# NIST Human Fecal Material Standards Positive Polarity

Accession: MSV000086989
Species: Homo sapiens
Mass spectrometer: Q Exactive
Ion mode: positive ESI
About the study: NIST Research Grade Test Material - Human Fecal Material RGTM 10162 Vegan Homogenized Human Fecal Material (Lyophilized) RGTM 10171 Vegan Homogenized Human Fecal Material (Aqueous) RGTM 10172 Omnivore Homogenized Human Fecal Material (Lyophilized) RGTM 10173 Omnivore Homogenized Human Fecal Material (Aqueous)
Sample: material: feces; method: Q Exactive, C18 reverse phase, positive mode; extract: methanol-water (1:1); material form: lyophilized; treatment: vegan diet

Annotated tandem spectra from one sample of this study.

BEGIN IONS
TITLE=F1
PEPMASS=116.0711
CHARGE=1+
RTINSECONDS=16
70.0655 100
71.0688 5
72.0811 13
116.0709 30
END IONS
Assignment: The ion is C5H10NO2+. Class: Carboxylic acids and derivatives. May be an in-source fragment. Confidence 1.00.
Peak assignments: m/z 116.0709 precursor; m/z 72.0811 C4H10N+ (loss of CO2); m/z 70.0655 C4H8N+ (loss of CH2O2)

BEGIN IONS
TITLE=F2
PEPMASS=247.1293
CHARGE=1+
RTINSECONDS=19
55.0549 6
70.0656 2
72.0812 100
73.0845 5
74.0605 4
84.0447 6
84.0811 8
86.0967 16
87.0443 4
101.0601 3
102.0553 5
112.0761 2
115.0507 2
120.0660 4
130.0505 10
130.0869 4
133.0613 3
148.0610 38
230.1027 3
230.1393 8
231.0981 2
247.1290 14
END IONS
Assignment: C10H19N2O5+; most likely C10H18N2O5 as [M+H]+. No structure assigned. Class: Carboxylic acids and derivatives. Confidence 0.96.
Peak assignments: m/z 247.1290 precursor; m/z 148.0610 C5H10NO4+ (loss of C5H9NO); m/z 130.0505 C5H8NO3+; m/z 120.0660 C4H10NO3+; m/z 102.0553 C4H8NO2+; m/z 86.0967 C5H12N+; m/z 84.0811 C5H10N+; m/z 84.0447 C4H6NO+; m/z 74.0605 C3H8NO+; m/z 72.0812 C4H10N+; m/z 55.0549 C4H7+
Chance of each structure for C10H18N2O5 [M+H]+: Val-Glu, CC(C)C(N)C(=O)NC(CCC(=O)O)C(=O)O (0.30); gamma-glutamylvaline, CC(C)C(NC(=O)CCC(N)C(=O)O)C(=O)O (0.04); not listed (0.66)

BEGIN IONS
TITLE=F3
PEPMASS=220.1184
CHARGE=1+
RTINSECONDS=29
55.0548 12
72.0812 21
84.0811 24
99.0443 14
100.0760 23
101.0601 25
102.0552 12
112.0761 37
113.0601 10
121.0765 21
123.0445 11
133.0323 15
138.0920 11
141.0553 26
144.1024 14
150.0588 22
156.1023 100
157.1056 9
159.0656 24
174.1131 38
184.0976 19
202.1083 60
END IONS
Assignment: C9H18NO5+; most likely C9H17NO5 as [M+H]+. No structure assigned. Confidence 0.94.
Peak assignments: m/z 202.1083 C9H16NO4+ (loss of H2O); m/z 184.0976 C9H14NO3+ (loss of 2 H2O); m/z 174.1131 C8H16NO3+ (loss of CH2O2); m/z 159.0656 C7H11O4+ (loss of C2H7NO); m/z 156.1023 C8H14NO2+ (loss of CH2O2 + H2O); m/z 144.1024 C7H14NO2+ (loss of C2H4O3); m/z 141.0553 C7H9O3+ (loss of C2H9NO2); m/z 138.0920 C8H12NO+ (loss of CH6O4); m/z 123.0445 C7H7O2+ (loss of C2H11NO3); m/z 113.0601 C6H9O2+; m/z 112.0761 C6H10NO+; m/z 102.0552 C4H8NO2+; m/z 101.0601 C5H9O2+; m/z 100.0760 C5H10NO+; m/z 99.0443 C5H7O2+; m/z 84.0811 C5H10N+; m/z 72.0812 C4H10N+; m/z 55.0548 C4H7+

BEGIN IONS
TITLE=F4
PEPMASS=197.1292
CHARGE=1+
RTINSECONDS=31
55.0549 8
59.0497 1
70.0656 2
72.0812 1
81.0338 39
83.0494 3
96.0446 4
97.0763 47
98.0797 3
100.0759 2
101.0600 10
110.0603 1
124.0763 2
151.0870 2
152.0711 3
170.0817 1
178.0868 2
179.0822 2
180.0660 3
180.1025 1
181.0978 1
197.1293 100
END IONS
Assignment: Ion formula probably C10H17N2O2+. Confidence 0.59.
Peak assignments: m/z 197.1293 precursor; m/z 152.0711 C8H10NO2+ (loss of C2H7N); m/z 124.0763 C7H10NO+ (loss of C3H7NO); m/z 101.0600 C5H9O2+ (loss of C5H8N2); m/z 97.0763 C5H9N2+; m/z 96.0446 C5H6NO+; m/z 83.0494 C5H7O+; m/z 81.0338 C5H5O+; m/z 70.0656 C4H8N+; m/z 55.0549 C4H7+

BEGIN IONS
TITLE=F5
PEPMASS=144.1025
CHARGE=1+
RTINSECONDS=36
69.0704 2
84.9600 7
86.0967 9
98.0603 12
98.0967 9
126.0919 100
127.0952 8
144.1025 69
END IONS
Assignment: The ion is C7H14NO2+. Confidence 0.97.
Peak assignments: m/z 144.1025 precursor; m/z 126.0919 C7H12NO+ (loss of H2O); m/z 98.0967 C6H12N+ (loss of CH2O2); m/z 98.0603 C5H8NO+ (loss of C2H6O); m/z 86.0967 C5H12N+ (loss of C2H2O2)

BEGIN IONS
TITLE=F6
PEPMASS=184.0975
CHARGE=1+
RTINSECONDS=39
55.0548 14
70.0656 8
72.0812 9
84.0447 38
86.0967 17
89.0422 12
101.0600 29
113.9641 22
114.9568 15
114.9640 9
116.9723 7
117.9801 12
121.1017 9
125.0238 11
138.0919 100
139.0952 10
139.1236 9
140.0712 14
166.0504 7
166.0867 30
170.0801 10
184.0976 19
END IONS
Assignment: The ion is C9H14NO3+. Confidence 0.98.
Peak assignments: m/z 184.0976 precursor; m/z 166.0867 C9H12NO2+ (loss of H2O); m/z 140.0712 C7H10NO2+ (loss of C2H4O); m/z 138.0919 C8H12NO+ (loss of CH2O2); m/z 125.0238 C6H5O3+ (loss of C3H9N); m/z 101.0600 C5H9O2+ (loss of C4H5NO); m/z 86.0967 C5H12N+ (loss of C4H2O3); m/z 84.0447 C4H6NO+; m/z 72.0812 C4H10N+; m/z 70.0656 C4H8N+; m/z 55.0548 C4H7+

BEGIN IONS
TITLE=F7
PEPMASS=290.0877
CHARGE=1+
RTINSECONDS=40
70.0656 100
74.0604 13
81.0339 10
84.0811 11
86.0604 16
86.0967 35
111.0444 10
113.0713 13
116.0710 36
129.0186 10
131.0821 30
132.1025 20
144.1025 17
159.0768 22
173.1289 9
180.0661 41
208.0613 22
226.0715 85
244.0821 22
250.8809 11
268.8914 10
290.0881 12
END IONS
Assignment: C11H16NO8+; most likely C11H15NO8 as [M+H]+. No structure assigned. Class: Carboxylic acids and derivatives. Confidence 0.98.
Peak assignments: m/z 290.0881 precursor; m/z 244.0821 C10H14NO6+ (loss of CH2O2); m/z 226.0715 C10H12NO5+ (loss of CH2O2 + H2O); m/z 208.0613 C10H10NO4+ (loss of CH6O4); m/z 180.0661 C9H10NO3+; m/z 144.1025 C7H14NO2+; m/z 129.0186 C5H5O4+; m/z 116.0710 C5H10NO2+; m/z 111.0444 C6H7O2+; m/z 86.0967 C5H12N+; m/z 86.0604 C4H8NO+; m/z 84.0811 C5H10N+; m/z 81.0339 C5H5O+; m/z 74.0604 C3H8NO+; m/z 70.0656 C4H8N+

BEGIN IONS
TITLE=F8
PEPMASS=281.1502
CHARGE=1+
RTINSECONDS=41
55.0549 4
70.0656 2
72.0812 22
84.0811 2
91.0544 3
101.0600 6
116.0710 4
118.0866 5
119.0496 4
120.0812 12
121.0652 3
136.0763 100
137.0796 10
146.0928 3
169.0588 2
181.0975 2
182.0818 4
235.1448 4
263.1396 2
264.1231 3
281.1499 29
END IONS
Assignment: Level 3: C14H20N2O4 | [M+H]+ | Tyrosyl-Valine or isomer | CC(C)C(NC(=O)C(N)Cc1ccc(O)cc1)C(=O)O.
Peak assignments: m/z 281.1499 precursor; m/z 264.1231 C14H18NO4+ (loss of NH3); m/z 235.1448 C13H19N2O2+ (loss of CH2O2); m/z 182.0818 C9H12NO3+ (loss of C5H9NO); m/z 136.0763 C8H10NO+; m/z 121.0652 C8H9O+; m/z 119.0496 C8H7O+; m/z 118.0866 C5H12NO2+; m/z 116.0710 C5H10NO2+; m/z 91.0544 C7H7+; m/z 72.0812 C4H10N+; m/z 70.0656 C4H8N+

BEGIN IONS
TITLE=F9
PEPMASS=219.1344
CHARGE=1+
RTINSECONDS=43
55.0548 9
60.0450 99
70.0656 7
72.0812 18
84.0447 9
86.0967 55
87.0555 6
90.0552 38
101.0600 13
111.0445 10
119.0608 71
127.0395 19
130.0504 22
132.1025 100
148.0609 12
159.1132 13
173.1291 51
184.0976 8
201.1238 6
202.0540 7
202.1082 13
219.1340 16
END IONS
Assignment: C9H19N2O4+; most likely C9H18N2O4 as [M+H]+. No structure assigned. Confidence 0.99.
Peak assignments: m/z 219.1340 precursor; m/z 202.1082 C9H16NO4+ (loss of NH3); m/z 201.1238 C9H17N2O3+ (loss of H2O); m/z 184.0976 C9H14NO3+ (loss of H2O + NH3); m/z 173.1291 C8H17N2O2+ (loss of CH2O2); m/z 159.1132 C7H15N2O2+ (loss of C2H4O2); m/z 148.0609 C5H10NO4+ (loss of C4H9N); m/z 132.1025 C6H14NO2+ (loss of C3H5NO2); m/z 130.0504 C5H8NO3+ (loss of C4H11NO); m/z 127.0395 C6H7O3+ (loss of C3H12N2O); m/z 119.0608 C7H7N2+; m/z 111.0445 C6H7O2+; m/z 101.0600 C5H9O2+; m/z 90.0552 C3H8NO2+; m/z 87.0555 C3H7N2O+; m/z 86.0967 C5H12N+; m/z 84.0447 C4H6NO+; m/z 72.0812 C4H10N+; m/z 70.0656 C4H8N+; m/z 60.0450 C2H6NO+; m/z 55.0548 C4H7+
Chance of each structure for C9H18N2O4 [M+H]+: Ser-Ile, CCC(C)C(NC(=O)C(N)CO)C(=O)O (0.05); Serylleucine, CC(C)CC(NC(=O)C(N)CO)C(=O)O (0.05); not listed (0.90)

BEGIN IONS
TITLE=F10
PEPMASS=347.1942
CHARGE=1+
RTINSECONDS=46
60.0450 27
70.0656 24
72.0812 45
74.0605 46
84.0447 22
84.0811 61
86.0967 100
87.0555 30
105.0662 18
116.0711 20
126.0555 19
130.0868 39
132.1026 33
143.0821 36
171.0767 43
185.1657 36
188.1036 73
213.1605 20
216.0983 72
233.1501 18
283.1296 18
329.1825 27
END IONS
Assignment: C14H27N4O6+; most likely C14H26N4O6 as [M+H]+. No structure assigned. Confidence 0.97.
Peak assignments: m/z 329.1825 C14H25N4O5+ (loss of H2O); m/z 283.1296 C13H19N2O5+ (loss of CH8N2O); m/z 233.1501 C10H21N2O4+; m/z 216.0983 C8H14N3O4+; m/z 213.1605 C11H21N2O2+; m/z 188.1036 C7H14N3O3+; m/z 185.1657 C10H21N2O+; m/z 171.0767 C7H11N2O3+; m/z 143.0821 C6H11N2O2+; m/z 132.1026 C6H14NO2+; m/z 130.0868 C6H12NO2+; m/z 126.0555 C6H8NO2+; m/z 116.0711 C5H10NO2+; m/z 105.0662 C3H9N2O2+; m/z 87.0555 C3H7N2O+; m/z 86.0967 C5H12N+; m/z 84.0811 C5H10N+; m/z 84.0447 C4H6NO+; m/z 74.0605 C3H8NO+; m/z 72.0812 C4H10N+; m/z 70.0656 C4H8N+; m/z 60.0450 C2H6NO+
Chance of each structure for C14H26N4O6 [M+H]+: Asn-Thr-Leu, CC(C)CC(NC(=O)C(NC(=O)C(N)CC(N)=O)C(C)O)C(=O)O (0.13); Asn-Thr-Ile, CCC(C)C(NC(=O)C(NC(=O)C(N)CC(N)=O)C(C)O)C(=O)O (0.06); not listed (0.81)

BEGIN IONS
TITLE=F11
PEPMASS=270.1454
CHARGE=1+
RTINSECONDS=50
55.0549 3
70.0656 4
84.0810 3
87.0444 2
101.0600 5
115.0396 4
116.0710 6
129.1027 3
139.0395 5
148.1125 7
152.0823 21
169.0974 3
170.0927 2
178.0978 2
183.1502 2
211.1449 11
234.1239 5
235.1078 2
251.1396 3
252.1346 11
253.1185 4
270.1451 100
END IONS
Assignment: Ion formula probably C12H20N3O4+. Confidence 0.77.
Peak assignments: m/z 270.1451 precursor; m/z 253.1185 C12H17N2O4+ (loss of NH3); m/z 252.1346 C12H18N3O3+ (loss of H2O); m/z 235.1078 C12H15N2O3+ (loss of H2O + NH3); m/z 234.1239 C12H16N3O2+ (loss of 2 H2O); m/z 211.1449 C11H19N2O2+ (loss of CHNO2); m/z 183.1502 C10H19N2O+ (loss of C2HNO3); m/z 178.0978 C9H12N3O+ (loss of C3H8O3); m/z 170.0927 C7H12N3O2+; m/z 169.0974 C8H13N2O2+; m/z 152.0823 C7H10N3O+; m/z 148.1125 C10H14N+; m/z 139.0395 C7H7O3+; m/z 129.1027 C6H13N2O+; m/z 116.0710 C5H10NO2+; m/z 115.0396 C5H7O3+; m/z 101.0600 C5H9O2+; m/z 87.0444 C4H7O2+; m/z 84.0810 C5H10N+; m/z 70.0656 C4H8N+; m/z 55.0549 C4H7+

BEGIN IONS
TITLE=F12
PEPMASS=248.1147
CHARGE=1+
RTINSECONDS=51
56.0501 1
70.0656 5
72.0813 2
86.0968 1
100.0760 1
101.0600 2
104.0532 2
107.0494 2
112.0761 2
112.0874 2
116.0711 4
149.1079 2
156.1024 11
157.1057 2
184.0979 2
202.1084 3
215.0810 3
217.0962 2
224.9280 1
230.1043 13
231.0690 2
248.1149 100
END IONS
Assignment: Ion formula probably C11H14N5O2+. Confidence 0.56.
Peak assignments: m/z 248.1149 precursor; m/z 230.1043 C11H12N5O+ (loss of H2O); m/z 217.0962 C10H11N5O+•; m/z 215.0810 C10H9N5O+•; m/z 149.1079 C9H13N2+ (loss of C2HN3O2); m/z 116.0711 C5H10NO2+; m/z 112.0874 C5H10N3+; m/z 112.0761 C6H10NO+; m/z 107.0494 C7H7O+; m/z 101.0600 C5H9O2+; m/z 100.0760 C5H10NO+; m/z 72.0813 C4H10N+; m/z 70.0656 C4H8N+; m/z 56.0501 C3H6N+

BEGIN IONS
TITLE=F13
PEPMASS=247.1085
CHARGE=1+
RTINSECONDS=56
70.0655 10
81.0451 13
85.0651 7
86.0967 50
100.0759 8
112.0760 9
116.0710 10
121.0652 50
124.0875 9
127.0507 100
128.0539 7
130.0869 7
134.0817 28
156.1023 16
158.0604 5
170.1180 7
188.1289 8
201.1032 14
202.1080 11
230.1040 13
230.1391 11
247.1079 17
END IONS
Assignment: C13H15N2O3+; most likely C13H14N2O3 as [M+H]+. No structure assigned. Confidence 0.83.
Peak assignments: m/z 247.1079 precursor; m/z 201.1032 C12H13N2O+ (loss of CH2O2); m/z 158.0604 C10H8NO+ (loss of C3H7NO2); m/z 127.0507 C5H7N2O2+; m/z 121.0652 C8H9O+; m/z 116.0710 C5H10NO2+; m/z 112.0760 C6H10NO+; m/z 100.0759 C5H10NO+; m/z 85.0651 C5H9O+; m/z 81.0451 C4H5N2+; m/z 70.0655 C4H8N+

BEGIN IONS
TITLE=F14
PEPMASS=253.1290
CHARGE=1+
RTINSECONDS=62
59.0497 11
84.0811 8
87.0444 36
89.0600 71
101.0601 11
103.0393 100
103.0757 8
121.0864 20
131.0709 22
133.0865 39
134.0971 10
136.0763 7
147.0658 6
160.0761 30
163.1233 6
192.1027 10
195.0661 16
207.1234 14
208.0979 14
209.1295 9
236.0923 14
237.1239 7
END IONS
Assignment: C10H21O7+; most likely C10H20O7 as [M+H]+. No structure assigned. Confidence 0.98.
Peak assignments: m/z 207.1234 C9H19O5+ (loss of CH2O2); m/z 147.0658 C6H11O4+; m/z 133.0865 C6H13O3+; m/z 131.0709 C6H11O3+; m/z 121.0864 C5H13O3+; m/z 103.0757 C5H11O2+; m/z 103.0393 C4H7O3+; m/z 101.0601 C5H9O2+; m/z 89.0600 C4H9O2+; m/z 87.0444 C4H7O2+; m/z 59.0497 C3H7O+

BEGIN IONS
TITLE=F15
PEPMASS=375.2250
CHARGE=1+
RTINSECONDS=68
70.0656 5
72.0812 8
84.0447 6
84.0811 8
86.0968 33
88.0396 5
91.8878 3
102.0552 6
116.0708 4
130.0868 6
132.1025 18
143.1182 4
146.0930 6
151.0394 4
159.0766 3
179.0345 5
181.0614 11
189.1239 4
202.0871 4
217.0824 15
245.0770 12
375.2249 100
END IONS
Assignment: The ion is C16H31N4O6+. This ion alone may not settle the call. Confidence 0.95.
Peak assignments: m/z 375.2249 precursor; m/z 245.0770 C9H13N2O6+; m/z 217.0824 C8H13N2O5+; m/z 202.0871 C12H12NO2+; m/z 189.1239 C8H17N2O3+; m/z 181.0614 C8H9N2O3+; m/z 179.0345 C9H7O4+; m/z 159.0766 C6H11N2O3+; m/z 151.0394 C8H7O3+; m/z 146.0930 C5H12N3O2+; m/z 143.1182 C7H15N2O+; m/z 132.1025 C6H14NO2+; m/z 130.0868 C6H12NO2+; m/z 116.0708 C5H10NO2+; m/z 102.0552 C4H8NO2+; m/z 88.0396 C3H6NO2+; m/z 86.0968 C5H12N+; m/z 84.0811 C5H10N+; m/z 84.0447 C4H6NO+; m/z 72.0812 C4H10N+; m/z 70.0656 C4H8N+

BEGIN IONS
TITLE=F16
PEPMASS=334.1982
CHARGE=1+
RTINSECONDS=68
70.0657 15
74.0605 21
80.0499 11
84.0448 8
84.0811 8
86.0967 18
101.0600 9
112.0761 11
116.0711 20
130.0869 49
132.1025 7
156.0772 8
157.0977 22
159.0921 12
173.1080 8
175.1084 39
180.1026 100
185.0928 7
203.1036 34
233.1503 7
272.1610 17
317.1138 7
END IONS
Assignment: C14H28N3O6+; most likely C14H27N3O6 as [M+H]+. No structure assigned. Confidence 0.98.
Peak assignments: m/z 272.1610 C12H22N3O4+ (loss of C2H6O2); m/z 233.1503 C10H21N2O4+; m/z 203.1036 C8H15N2O4+; m/z 185.0928 C8H13N2O3+; m/z 180.1026 C10H14NO2+; m/z 175.1084 C7H15N2O3+; m/z 173.1080 C11H13N2+; m/z 159.0921 C10H11N2+; m/z 157.0977 C7H13N2O2+; m/z 156.0772 C6H10N3O2+; m/z 132.1025 C6H14NO2+; m/z 130.0869 C6H12NO2+; m/z 116.0711 C5H10NO2+; m/z 112.0761 C6H10NO+; m/z 101.0600 C5H9O2+; m/z 86.0967 C5H12N+; m/z 84.0811 C5H10N+; m/z 84.0448 C4H6NO+; m/z 80.0499 C5H6N+; m/z 74.0605 C3H8NO+; m/z 70.0657 C4H8N+

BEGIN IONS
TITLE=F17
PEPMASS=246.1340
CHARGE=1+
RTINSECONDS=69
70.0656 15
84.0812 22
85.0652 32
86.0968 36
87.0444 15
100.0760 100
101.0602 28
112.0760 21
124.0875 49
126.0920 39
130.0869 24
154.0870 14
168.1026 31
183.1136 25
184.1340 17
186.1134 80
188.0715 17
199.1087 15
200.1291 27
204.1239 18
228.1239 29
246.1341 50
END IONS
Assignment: C11H20NO5+; most likely C11H19NO5 as [M+H]+. No structure assigned. Confidence 0.97.
Peak assignments: m/z 246.1341 precursor; m/z 228.1239 C11H18NO4+ (loss of H2O); m/z 204.1239 C9H18NO4+ (loss of C2H2O); m/z 200.1291 C10H18NO3+ (loss of CH2O2); m/z 186.1134 C9H16NO3+ (loss of C2H4O2); m/z 184.1340 C10H18NO2+ (loss of CH2O3); m/z 168.1026 C9H14NO2+ (loss of C2H6O3); m/z 154.0870 C8H12NO2+ (loss of C3H8O3); m/z 130.0869 C6H12NO2+; m/z 126.0920 C7H12NO+; m/z 112.0760 C6H10NO+; m/z 101.0602 C5H9O2+; m/z 100.0760 C5H10NO+; m/z 87.0444 C4H7O2+; m/z 86.0968 C5H12N+; m/z 85.0652 C5H9O+; m/z 84.0812 C5H10N+; m/z 70.0656 C4H8N+

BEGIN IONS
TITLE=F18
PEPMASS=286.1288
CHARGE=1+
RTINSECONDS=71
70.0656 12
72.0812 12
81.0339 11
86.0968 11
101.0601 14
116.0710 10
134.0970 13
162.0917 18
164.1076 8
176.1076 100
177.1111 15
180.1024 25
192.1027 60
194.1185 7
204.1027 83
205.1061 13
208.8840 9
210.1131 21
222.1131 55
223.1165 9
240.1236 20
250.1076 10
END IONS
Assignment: C13H20NO6+; most likely C13H19NO6 as [M+H]+. No structure assigned. Confidence 0.95.
Peak assignments: m/z 250.1076 C13H16NO4+ (loss of 2 H2O); m/z 240.1236 C12H18NO4+ (loss of CH2O2); m/z 222.1131 C12H16NO3+ (loss of CH2O2 + H2O); m/z 210.1131 C11H16NO3+ (loss of C2H4O3); m/z 204.1027 C12H14NO2+ (loss of CH6O4); m/z 194.1185 C11H16NO2+ (loss of C2H4O4); m/z 192.1027 C11H14NO2+ (loss of C2H6O4); m/z 180.1024 C10H14NO2+; m/z 176.1076 C11H14NO+; m/z 164.1076 C10H14NO+; m/z 162.0917 C10H12NO+; m/z 134.0970 C9H12N+; m/z 116.0710 C5H10NO2+; m/z 101.0601 C5H9O2+; m/z 86.0968 C5H12N+; m/z 81.0339 C5H5O+; m/z 72.0812 C4H10N+; m/z 70.0656 C4H8N+

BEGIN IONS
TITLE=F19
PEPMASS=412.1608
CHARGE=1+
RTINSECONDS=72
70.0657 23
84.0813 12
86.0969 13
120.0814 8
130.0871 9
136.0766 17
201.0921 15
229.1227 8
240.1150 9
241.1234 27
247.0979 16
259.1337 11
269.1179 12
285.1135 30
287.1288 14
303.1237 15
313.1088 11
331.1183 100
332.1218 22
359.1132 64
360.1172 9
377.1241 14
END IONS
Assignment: The ion is C19H26NO9+. Confidence 1.00.
Peak assignments: m/z 377.1241 C19H21O8+ (loss of H2O + NH3); m/z 359.1132 C19H19O7+ (loss of 2 H2O + NH3); m/z 331.1183 C18H19O6+ (loss of CH7NO3); m/z 313.1088 C18H17O5+ (loss of CH9NO4); m/z 303.1237 C17H19O5+; m/z 287.1288 C17H19O4+; m/z 285.1135 C17H17O4+; m/z 269.1179 C17H17O3+; m/z 259.1337 C16H19O3+; m/z 247.0979 C14H15O4+; m/z 241.1234 C16H17O2+; m/z 229.1227 C15H17O2+; m/z 201.0921 C13H13O2+

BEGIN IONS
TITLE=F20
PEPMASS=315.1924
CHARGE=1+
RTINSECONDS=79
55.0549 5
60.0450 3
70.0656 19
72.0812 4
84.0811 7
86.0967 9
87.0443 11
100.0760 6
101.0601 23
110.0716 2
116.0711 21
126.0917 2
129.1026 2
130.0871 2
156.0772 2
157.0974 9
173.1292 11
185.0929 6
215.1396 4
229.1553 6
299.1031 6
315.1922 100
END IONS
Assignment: Ion formula probably C15H27N2O5+. Confidence 0.51.
Peak assignments: m/z 315.1922 precursor; m/z 229.1553 C11H21N2O3+ (loss of C4H6O2); m/z 215.1396 C10H19N2O3+; m/z 185.0929 C8H13N2O3+; m/z 173.1292 C8H17N2O2+; m/z 157.0974 C7H13N2O2+; m/z 130.0871 C6H12NO2+; m/z 129.1026 C6H13N2O+; m/z 126.0917 C7H12NO+; m/z 116.0711 C5H10NO2+; m/z 101.0601 C5H9O2+; m/z 100.0760 C5H10NO+; m/z 87.0443 C4H7O2+; m/z 86.0967 C5H12N+; m/z 84.0811 C5H10N+; m/z 72.0812 C4H10N+; m/z 70.0656 C4H8N+; m/z 60.0450 C2H6NO+; m/z 55.0549 C4H7+
